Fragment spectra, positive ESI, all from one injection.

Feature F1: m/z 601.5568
[(601.5652, 100)[C37H74N2NaO2+ (precursor)] (277.2223, 2)[C15H30N2NaO+] (341.3512, 1)[C21H45N2O+] (587.9016, 1) (322.3057, 1)[C19H41NNaO+] (412.0406, 1) (367.3757, 1)]
ID: Ion C37H74N2NaO2+, likely [M+Na]+ of C37H74N2O2; structure open. This ion alone may not settle the call. Elutes at 3.5 min.

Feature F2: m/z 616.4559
[(89.0595, 100)[C4H9O2+] (133.0857, 80)[C6H13O3+] (616.4619, 41)[C30H66NO11+ (precursor)] (177.1115, 39)[C8H17O4+] (229.2132, 31)[C14H29O2+] (599.4344, 26)[C30H63O11+ (loss of NH3)] (273.2401, 22)[C16H33O3+] (117.0888, 19) (600.4349, 17)[C29H62NO11+ (loss of CH4)] (85.1001, 15)[C6H13+] (73.0647, 14)[C4H9O+] (134.0882, 12) (221.1324, 12)[C17H17+] (230.2152, 11) (601.4408, 10) (57.0710, 9)[C4H9+] (459.2725, 9) (185.1895, 9)[C12H25O+] (71.0830, 7) (141.1625, 7)[C10H21+] (87.0440, 7)[C4H7O2+] (90.0619, 7) (186.1911, 7) (415.2625, 6) (460.2847, 6) (178.1145, 6) (309.1835, 6)[C21H25O2+] (468.3679, 6)[C27H50NO5+] (91.0739, 6)[C4H11O2+] (265.1635, 6)[C12H25O6+] (570.2455, 5) (161.1127, 5) (362.2923, 5) (511.3772, 5)[C26H55O9+] (467.3494, 4) (83.0840, 4)]
ID: Ion C30H66NO11+, likely [M+NH4]+ of C30H62O11; structure open. Likely class: Organooxygen compounds. Elutes at 2.3 min.
Structure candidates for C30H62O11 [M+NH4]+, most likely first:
CCCCCCCCCCOCCOCCOCCOCCOCCOCCOCCOCCOCCOCCO 0.46
something else 0.54

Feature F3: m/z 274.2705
[(70.0652, 100)[C4H8N+] (57.0690, 87)[C4H9+] (88.0744, 46)[C4H10NO+] (67.0560, 14) (97.0629, 12)[C6H9O+] (71.0685, 12) (71.0821, 10) (69.0705, 10)[C5H9+] (58.0632, 9) (55.0527, 8)[C4H7+] (83.0475, 8)[C5H7O+] (60.0421, 5) (90.9878, 5) (121.0079, 5) (239.9634, 4) (102.0894, 4) (213.2374, 3) (58.0765, 2)]
ID: Ion formula C16H36NO2+; adduct and structure open. Elutes at 2.0 min.
Structure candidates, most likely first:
Lauryldiethanolamine, CCCCCCCCCCCCN(CCO)CCO as [M+H]+ 0.32
2-[2-ethyldecyl(2-hydroxyethyl)amino]ethanol, CCCCCCCCC(CC)CN(CCO)CCO as [M+H]+ 0.05
Palmitic acid, CCCCCCCCCCCCCCCC(=O)O as [M+NH4]+ 0.04
something else 0.59

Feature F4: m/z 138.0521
[(138.0539, 100)[C7H8NO2+ (precursor)] (94.0648, 97)[C6H8N+ (loss of CO2)] (92.0484, 65)[C6H6N+ (loss of CH2O2)] (81.9376, 56) (78.0341, 37)[C5H4N+ (loss of C2H4O2)] (67.0535, 36)[C5H7+ (loss of C2HNO2)] (96.0789, 33) (55.9332, 28) (52.9983, 15) (65.0396, 15)[C5H5+ (loss of C2H3NO2)] (95.0680, 13) (120.0406, 12) (80.9986, 8) (120.9514, 7) (97.0735, 7) (80.0465, 7) (72.9366, 7) (120.9128, 7) (121.9575, 6) (136.0349, 5) (121.9891, 5) (110.0621, 4) (56.9421, 4) (81.0603, 3) (79.0433, 3) (93.0518, 3) (68.9625, 3) (122.9406, 2) (84.0797, 2) (70.0691, 2) (97.9396, 2)]
ID: Ion formula C7H8NO2+; adduct and structure open. Elutes at 0.2 min.

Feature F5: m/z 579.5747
[(579.5800, 100)[C37H75N2O2+ (precursor)] (341.3512, 58)[C21H45N2O+] (86.0969, 31)[C5H12N+] (342.3551, 10) (324.3272, 10)[C21H42NO+] (103.1208, 3) (314.3358, 3) (325.3289, 3) (324.0035, 2) (490.3577, 2) (71.0847, 2) (85.0998, 2) (109.0602, 2) (561.5752, 2) (354.7745, 1)]
ID: Ion C37H75N2O2+, likely [M+H]+ of C37H74N2O2; structure open. Elutes at 3.4 min.
Structure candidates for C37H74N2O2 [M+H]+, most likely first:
CCCCCCCCCCCCCCCC(=O)NCCCCCNC(=O)CCCCCCCCCCCCCCC (in silico) 0.19
something else 0.81

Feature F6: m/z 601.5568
[(601.5630, 100)[C37H74N2NaO2+ (precursor)] (86.0959, 1)[C5H12N+] (324.3227, 1)[C21H42NO+] (460.3037, 1) (341.3499, 1)[C21H45N2O+] (367.3641, 1)[C23H47N2O+] (350.7145, 1) (557.4985, 1)[C34H66N2NaO2+ (loss of C3H8)] (595.9437, 1)]
ID: Ion C37H74N2NaO2+, likely [M+Na]+ of C37H74N2O2; structure open. This ion alone may not settle the call. Elutes at 3.4 min.

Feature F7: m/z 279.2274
[(81.0671, 100) (67.0545, 66)[C5H7+] (82.0722, 22) (108.0799, 20) (91.0496, 15) (105.0627, 15) (79.0574, 15) (167.0560, 13) (80.0582, 12) (93.0745, 10) (95.0857, 9)[C7H11+] (57.0313, 8) (57.0673, 8) (95.0485, 7) (71.0846, 7)[C5H11+] (85.0608, 6) (71.0469, 6) (97.0723, 6) (136.9796, 6) (108.0383, 5) (140.1168, 5) (83.0482, 4) (254.0798, 4) (55.0557, 4) (68.0564, 4) (143.0829, 2)]
ID: Ion formula C16H32NaO2+; adduct and structure open. This ion alone may not settle the call. Elutes at 2.1 min.

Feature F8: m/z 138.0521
[(138.0539, 100)[C7H8NO2+ (precursor)] (94.0650, 74)[C6H8N+ (loss of CO2)] (92.0498, 45)[C6H6N+ (loss of CH2O2)] (81.9378, 44) (96.0775, 35) (78.0329, 18)[C5H4N+ (loss of C2H4O2)] (93.0540, 18) (65.0377, 17)[C5H5+ (loss of C2H3NO2)] (79.0385, 15) (55.9336, 15) (72.9371, 12) (53.0377, 12)[C4H5+ (loss of C3H3NO2)] (52.9992, 8) (67.0540, 7)[C5H7+ (loss of C2HNO2)] (52.9471, 6) (136.0387, 5) (120.0407, 5) (53.0250, 4) (56.0504, 4)[C3H6N+ (loss of C4H2O2)] (120.9513, 3) (81.0513, 3) (56.9619, 2) (53.9468, 2)]
ID: Ion formula C7H8NO2+; adduct and structure open. Elutes at 0.1 min.

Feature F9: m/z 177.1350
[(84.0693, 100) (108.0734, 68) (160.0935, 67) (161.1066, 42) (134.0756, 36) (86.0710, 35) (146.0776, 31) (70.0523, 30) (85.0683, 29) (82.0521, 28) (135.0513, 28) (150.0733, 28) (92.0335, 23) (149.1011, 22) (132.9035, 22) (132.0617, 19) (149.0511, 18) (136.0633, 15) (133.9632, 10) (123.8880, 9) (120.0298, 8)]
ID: Unknown. Elutes at 0.7 min.

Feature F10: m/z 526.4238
[(89.0601, 100) (133.0847, 95) (327.1995, 52)[C14H31O8+] (177.1105, 38) (509.4048, 33)[C27H57O8+ (loss of NH3)] (71.0837, 29)[C5H11+] (57.0711, 25)[C4H9+] (328.2046, 13) (85.1008, 10)[C6H13+] (134.0926, 10) (315.2920, 9) (91.0741, 9)[C4H11O2+] (221.1372, 9) (526.4258, 8)[C27H60NO8+ (precursor)] (510.4093, 7) (227.2373, 7)[C15H31O+] (511.4058, 7) (131.0690, 7)[C6H11O3+] (271.2616, 6)[C17H35O2+] (117.0889, 6) (72.0874, 6) (283.1688, 5) (97.0979, 5) (125.1307, 5)[C9H17+] (182.2021, 4) (222.1453, 3) (183.2078, 3) (127.1510, 3) (505.8608, 3) (317.2913, 3) (369.9280, 3) (228.2513, 3) (184.2181, 3) (496.3080, 2) (111.1137, 2) (87.0474, 2)]
ID: Ion C27H60NO8+, likely [M+NH4]+ of C27H56O8; structure open. Elutes at 2.7 min.
Structure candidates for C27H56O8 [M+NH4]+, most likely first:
CCCCCCCCCCCCCOCCOCCOCCOCCOCCOCCOCCO 0.19
CCCCCCCCCCCC(C)OCCOCCOCCOCCOCCOCCOCCO (in silico) 0.10
something else 0.71

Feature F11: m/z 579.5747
[(579.5806, 100)[C37H75N2O2+ (precursor)] (341.3524, 67)[C21H45N2O+] (324.3217, 22)[C21H42NO+] (342.3523, 13) (86.0991, 9) (325.3328, 4) (87.1032, 4) (314.3347, 3) (127.1083, 3) (311.2972, 3) (103.1227, 3) (399.9532, 2) (173.1332, 2) (134.0947, 2) (279.1717, 2) (519.4620, 2) (109.0993, 2) (219.1703, 2) (461.3875, 2) (123.1136, 2) (104.1225, 2) (229.1563, 2) (558.0413, 2) (562.5429, 2) (161.1254, 2) (326.3287, 1) (55.0556, 1) (563.4535, 1)]
ID: Ion C37H75N2O2+, likely [M+H]+ of C37H74N2O2; structure open. Elutes at 3.5 min.
Structure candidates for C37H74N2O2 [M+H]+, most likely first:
CCCCCCCCCCCCCCCC(=O)NCCCCCNC(=O)CCCCCCCCCCCCCCC (in silico) 0.19
something else 0.81

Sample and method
Organism: Antarctic bacteria
Instrument: Agilent QTOF
Preparation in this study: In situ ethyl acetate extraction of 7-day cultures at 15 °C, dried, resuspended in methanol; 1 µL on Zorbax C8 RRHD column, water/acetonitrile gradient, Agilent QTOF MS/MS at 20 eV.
Medium: GYA
Treatment: sodium nitroprusside (SNP)
Dataset: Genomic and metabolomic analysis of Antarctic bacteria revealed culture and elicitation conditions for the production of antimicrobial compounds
